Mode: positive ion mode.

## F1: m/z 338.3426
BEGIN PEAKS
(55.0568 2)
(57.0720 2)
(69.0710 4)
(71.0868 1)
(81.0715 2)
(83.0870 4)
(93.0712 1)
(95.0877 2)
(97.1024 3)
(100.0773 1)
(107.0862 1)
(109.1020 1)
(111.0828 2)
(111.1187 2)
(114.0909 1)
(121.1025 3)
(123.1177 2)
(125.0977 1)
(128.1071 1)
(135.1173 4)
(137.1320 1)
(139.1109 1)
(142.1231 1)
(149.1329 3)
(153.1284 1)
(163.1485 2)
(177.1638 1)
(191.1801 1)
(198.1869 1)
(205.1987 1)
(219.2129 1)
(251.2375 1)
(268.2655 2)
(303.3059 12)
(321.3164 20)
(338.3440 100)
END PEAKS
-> Composition C22H44NO+; not identified further. Eluted at 270 s.
Fragment ions: m/z 69.0710 C5H9+; m/z 107.0862 C8H11+; m/z 109.1020 C8H13+; m/z 114.0909 C6H12NO+; m/z 123.1177 C9H15+; m/z 128.1071 C7H14NO+; m/z 135.1173 C10H15+; m/z 137.1320 C10H17+; m/z 142.1231 C8H16NO+; m/z 149.1329 C11H17+; m/z 153.1284 C10H17O+; m/z 163.1485 C12H19+; m/z 177.1638 C13H21+; m/z 251.2375 C17H31O+ loss of C5H13N; m/z 268.2655 C17H34NO+ loss of C5H10; m/z 303.3059 C22H39+ loss of H2O + NH3; m/z 321.3164 C22H41O+ loss of NH3; m/z 338.3440 C22H44NO+ precursor

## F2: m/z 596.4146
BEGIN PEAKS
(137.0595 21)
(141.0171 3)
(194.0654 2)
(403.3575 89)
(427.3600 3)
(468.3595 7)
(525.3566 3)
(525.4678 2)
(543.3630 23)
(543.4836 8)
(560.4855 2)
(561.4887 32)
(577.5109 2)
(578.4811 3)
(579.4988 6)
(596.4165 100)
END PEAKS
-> Ion C33H58NO8+, likely [M+NH4]+ of C33H54O8; structure open. Eluted at 171 s.
Fragment ions: m/z 137.0595 C8H9O2+; m/z 403.3575 C27H47O2+; m/z 596.4165 C33H58NO8+ precursor

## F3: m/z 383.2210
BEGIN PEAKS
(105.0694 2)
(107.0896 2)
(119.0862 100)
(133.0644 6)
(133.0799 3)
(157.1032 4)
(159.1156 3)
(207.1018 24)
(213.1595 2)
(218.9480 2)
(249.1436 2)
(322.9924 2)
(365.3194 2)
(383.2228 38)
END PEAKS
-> Composition C24H31O4+; not identified further. Eluted at 141 s.
Fragment ions: m/z 119.0862 C9H11+; m/z 133.0644 C9H9O+; m/z 207.1018 C12H15O3+; m/z 383.2228 C24H31O4+ precursor

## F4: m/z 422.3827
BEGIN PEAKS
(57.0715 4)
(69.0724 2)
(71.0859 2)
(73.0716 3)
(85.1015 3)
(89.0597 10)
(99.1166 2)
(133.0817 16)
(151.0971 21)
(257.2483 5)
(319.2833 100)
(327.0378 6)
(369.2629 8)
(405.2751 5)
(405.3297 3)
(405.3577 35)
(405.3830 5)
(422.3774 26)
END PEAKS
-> Ion C23H52NO5+, likely [M+NH4]+ of C23H48O5; structure open. Eluted at 171 s.
Fragment ions: m/z 151.0971 C6H15O4+; m/z 319.2833 C18H39O4+; m/z 405.3577 C23H49O5+ loss of NH3

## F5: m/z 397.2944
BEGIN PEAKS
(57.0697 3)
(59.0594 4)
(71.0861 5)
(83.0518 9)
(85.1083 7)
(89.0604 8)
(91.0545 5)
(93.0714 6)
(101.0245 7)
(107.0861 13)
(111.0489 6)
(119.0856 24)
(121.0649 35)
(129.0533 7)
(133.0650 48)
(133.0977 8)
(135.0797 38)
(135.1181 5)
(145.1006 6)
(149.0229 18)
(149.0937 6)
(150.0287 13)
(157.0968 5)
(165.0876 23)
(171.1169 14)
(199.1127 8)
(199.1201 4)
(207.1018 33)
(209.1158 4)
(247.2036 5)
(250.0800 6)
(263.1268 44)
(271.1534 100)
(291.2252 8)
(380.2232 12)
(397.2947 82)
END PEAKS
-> Ion C23H41O5+, likely [M+H]+ of C23H40O5; structure open. Eluted at 92 s.
Fragment ions: m/z 71.0861 C5H11+; m/z 91.0545 C7H7+; m/z 101.0245 C4H5O3+; m/z 107.0861 C8H11+; m/z 119.0856 C9H11+; m/z 121.0649 C8H9O+; m/z 133.0650 C9H9O+; m/z 135.1181 C10H15+; m/z 145.1006 C11H13+; m/z 149.0229 C8H5O3+; m/z 171.1169 C13H15+; m/z 199.1127 C14H15O+; m/z 207.1018 C12H15O3+; m/z 271.1534 C14H23O5+; m/z 397.2947 C23H41O5+ precursor
Structure candidates for C23H40O5 [M+H]+, most likely first: CCCCCCC(C)(C)c1ccc(OCCOCCOCCOCCO)cc1 0.30; nonoxynol 4, CCCCCCCCCc1ccc(OCCOCCOCCOCCO)cc1 0.20; CC(C)CCCCCCc1ccc(OCCOCCOCCOCCO)cc1 0.03; other 0.47

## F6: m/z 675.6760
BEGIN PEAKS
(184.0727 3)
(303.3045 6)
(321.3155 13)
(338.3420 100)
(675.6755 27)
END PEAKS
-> Composition C44H87N2O2+; not identified further. Eluted at 271 s.
Fragment ions: m/z 303.3045 C22H39+; m/z 321.3155 C22H41O+; m/z 338.3420 C22H44NO+; m/z 675.6755 C44H87N2O2+ precursor

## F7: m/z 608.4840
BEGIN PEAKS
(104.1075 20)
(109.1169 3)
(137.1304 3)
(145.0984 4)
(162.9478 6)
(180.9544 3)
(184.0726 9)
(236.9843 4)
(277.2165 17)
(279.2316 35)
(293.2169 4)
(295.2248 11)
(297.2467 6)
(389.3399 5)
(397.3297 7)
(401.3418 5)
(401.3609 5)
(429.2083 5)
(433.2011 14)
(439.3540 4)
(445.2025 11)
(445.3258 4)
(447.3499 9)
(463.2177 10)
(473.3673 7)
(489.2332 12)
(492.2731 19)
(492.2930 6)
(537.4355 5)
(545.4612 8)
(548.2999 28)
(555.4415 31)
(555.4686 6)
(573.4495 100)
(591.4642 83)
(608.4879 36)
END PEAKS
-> Composition C36H66NO6+; not identified further. Eluted at 116 s.
Fragment ions: m/z 277.2165 C18H29O2+; m/z 279.2316 C18H31O2+; m/z 401.3418 C27H45O2+; m/z 447.3499 C28H47O4+; m/z 555.4415 C36H59O4+ loss of 2 H2O + NH3; m/z 573.4495 C36H61O5+ loss of H2O + NH3; m/z 591.4642 C36H63O6+ loss of NH3; m/z 608.4879 C36H66NO6+ precursor

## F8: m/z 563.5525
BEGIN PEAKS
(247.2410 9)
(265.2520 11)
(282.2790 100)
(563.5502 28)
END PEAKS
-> Composition C36H71N2O2+; not identified further. Eluted at 166 s.
Fragment ions: m/z 265.2520 C18H33O+; m/z 282.2790 C18H36NO+; m/z 563.5502 C36H71N2O2+ precursor

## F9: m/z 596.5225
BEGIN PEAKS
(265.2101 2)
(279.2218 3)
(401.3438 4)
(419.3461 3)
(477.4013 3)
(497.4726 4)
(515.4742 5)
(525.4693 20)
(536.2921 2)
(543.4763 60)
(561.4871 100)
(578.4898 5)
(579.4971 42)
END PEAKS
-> Ion formula probably C36H70NO5+. Eluted at 213 s.
Fragment ions: m/z 497.4726 C35H61O+ loss of CH9NO4; m/z 525.4693 C36H61O2+ loss of H9NO3; m/z 543.4763 C36H63O3+ loss of 2 H2O + NH3; m/z 561.4871 C36H65O4+ loss of H2O + NH3; m/z 579.4971 C36H67O5+ loss of NH3

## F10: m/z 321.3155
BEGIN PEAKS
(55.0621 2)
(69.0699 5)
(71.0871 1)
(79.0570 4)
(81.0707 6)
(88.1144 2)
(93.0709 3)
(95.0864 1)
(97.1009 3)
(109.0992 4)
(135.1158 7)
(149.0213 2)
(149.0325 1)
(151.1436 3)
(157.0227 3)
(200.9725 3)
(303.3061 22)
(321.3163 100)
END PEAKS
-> Composition C22H41O+; not identified further. Eluted at 273 s.
Fragment ions: m/z 69.0699 C5H9+; m/z 81.0707 C6H9+; m/z 93.0709 C7H9+; m/z 95.0864 C7H11+; m/z 97.1009 C7H13+; m/z 303.3061 C22H39+ loss of H2O; m/z 321.3163 C22H41O+ precursor

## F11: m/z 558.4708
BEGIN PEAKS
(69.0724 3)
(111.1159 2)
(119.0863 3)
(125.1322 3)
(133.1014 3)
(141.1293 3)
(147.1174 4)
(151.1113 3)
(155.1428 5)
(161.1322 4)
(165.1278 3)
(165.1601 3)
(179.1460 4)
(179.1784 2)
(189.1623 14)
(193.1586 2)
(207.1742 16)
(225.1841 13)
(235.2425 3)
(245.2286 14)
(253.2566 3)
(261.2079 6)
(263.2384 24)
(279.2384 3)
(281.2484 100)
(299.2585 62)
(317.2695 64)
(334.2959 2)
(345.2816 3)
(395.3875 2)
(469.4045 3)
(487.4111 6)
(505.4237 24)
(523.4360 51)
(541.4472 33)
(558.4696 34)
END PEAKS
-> Ion formula probably C32H64NO6+. Eluted at 110 s.
Fragment ions: m/z 147.1174 C11H15+; m/z 155.1428 C10H19O+; m/z 207.1742 C14H23O+; m/z 225.1841 C14H25O2+; m/z 261.2079 C14H29O4+; m/z 263.2384 C18H31O+; m/z 281.2484 C18H33O2+; m/z 299.2585 C18H35O3+; m/z 317.2695 C18H37O4+; m/z 505.4237 C32H57O4+ loss of 2 H2O + NH3; m/z 523.4360 C32H59O5+ loss of H2O + NH3; m/z 541.4472 C32H61O6+ loss of NH3; m/z 558.4696 C32H64NO6+ precursor

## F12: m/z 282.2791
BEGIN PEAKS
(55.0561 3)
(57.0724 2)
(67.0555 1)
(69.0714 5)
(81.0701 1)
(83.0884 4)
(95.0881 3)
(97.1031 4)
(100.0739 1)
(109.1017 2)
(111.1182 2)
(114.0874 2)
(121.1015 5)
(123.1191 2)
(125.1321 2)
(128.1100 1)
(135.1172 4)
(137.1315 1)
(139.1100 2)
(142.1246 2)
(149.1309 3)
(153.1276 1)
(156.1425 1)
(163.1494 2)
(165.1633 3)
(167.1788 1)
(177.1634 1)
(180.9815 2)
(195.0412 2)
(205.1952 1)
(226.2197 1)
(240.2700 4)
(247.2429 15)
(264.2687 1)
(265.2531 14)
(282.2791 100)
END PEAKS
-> Ion C18H36NO+, likely [M+H]+ of C18H35NO; structure open. Eluted at 160 s.
Fragment ions: m/z 81.0701 C6H9+; m/z 109.1017 C8H13+; m/z 121.1015 C9H13+; m/z 125.1321 C9H17+; m/z 135.1172 C10H15+; m/z 153.1276 C10H17O+; m/z 165.1633 C12H21+; m/z 205.1952 C15H25+ loss of C3H11NO; m/z 240.2700 C16H34N+ loss of C2H2O; m/z 247.2429 C18H31+ loss of H2O + NH3; m/z 264.2687 C18H34N+ loss of H2O; m/z 265.2531 C18H33O+ loss of NH3; m/z 282.2791 C18H36NO+ precursor

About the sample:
Species: Homo sapiens
Time: visit 1
Material: plasma
Clinical group: metabolic syndrome
Study: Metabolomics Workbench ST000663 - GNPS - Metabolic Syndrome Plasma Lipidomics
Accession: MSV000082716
